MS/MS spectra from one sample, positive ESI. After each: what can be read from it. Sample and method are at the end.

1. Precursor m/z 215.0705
strong	91.0544 [C7H7+], 105.0337 [C7H5O+]
medium	97.0285 [C5H5O2+], 197.0601 [C13H9O2+ (loss of H2O)]
weak	92.0578, 109.0285 [C6H5O2+], 132.9584, 141.0548, 141.0701 [C11H9+ (loss of C2H2O3)], 149.9613, 150.9691, 169.0649, 191.9720
Interpretation: Composition C13H11O3+; not identified further. Estimated probability 0.99. RT = 1.0 min

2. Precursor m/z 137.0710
strong	116.0054, 120.0446 [C7H6NO+ (loss of NH3)]
medium	55.9349, 86.0037, 95.0090, 107.0000, 121.0481, 128.9509
weak	76.9986, 79.0214, 88.9685, 92.0495 [C6H6N+ (loss of CH3NO)], 117.0033, 125.0105
Interpretation: Composition C7H9N2O+; not identified further. Estimated probability 0.99. RT = 1.0 min

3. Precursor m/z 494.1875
strong	73.0287 [C3H5O2+], 97.0286 [C5H5O2+], 115.0392 [C5H7O3+], 151.0393 [C8H7O3+], 183.0655 [C9H11O4+]
medium	57.0340 [C3H5O+], 69.0339 [C4H5O+], 85.0286 [C4H5O2+], 127.0391 [C6H7O3+], 145.0498 [C6H9O4+]
weak	61.0288, 133.0497, 184.0688, 447.3487
Interpretation: Ion C20H32NO13+, likely [M+NH4]+ of C20H28O13; structure open. Likely class: Tannins. Estimated probability 1.00. RT = 1.0 min.
Possible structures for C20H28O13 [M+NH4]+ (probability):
COC(=O)c1ccc(OC2OC(COC3OCC(O)C(O)C3O)C(O)C(O)C2O)c(OC)c1 (in silico) (21%)
Primulaverin, COC(=O)c1cc(OC)ccc1OC1OC(COC2OCC(O)C(O)C2O)C(O)C(O)C1O (8%)
Primeverin, COC(=O)c1ccc(OC)cc1OC1OC(COC2OCC(O)C(O)C2O)C(O)C(O)C1O (6%)
something else (65%)

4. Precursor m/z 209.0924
strong	146.0602 [C9H8NO+ (loss of CH5NO2)], 174.0552 [C10H8NO2+ (loss of H2O + NH3)], 192.0657 [C10H10NO3+ (loss of NH3)]
medium	148.0394 [C8H6NO2+ (loss of C2H7NO)], 193.0691
weak	120.0445, 175.0586
Interpretation: Composition C10H13N2O3+; not identified further. Estimated probability 1.00. RT = 1.0 min

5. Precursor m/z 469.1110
strong	307.0573 [C16H12NaO5+], 469.1115 [precursor]
medium	153.0184 [C7H5O4+], 308.0610
weak	100.0754
Interpretation: Ion C22H22NaO10+, likely [M+Na]+ of C22H22O10; structure open. Estimated probability 0.98. RT = 1.0 min

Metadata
Instrument: Q-Exactive plus
Study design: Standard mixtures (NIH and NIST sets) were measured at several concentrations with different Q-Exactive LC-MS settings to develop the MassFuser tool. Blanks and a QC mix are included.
This injection: method: MS1 resolution 35K, TOP4; material: NIH standard mixture; dose: concentration level 1; run type: standard
Title: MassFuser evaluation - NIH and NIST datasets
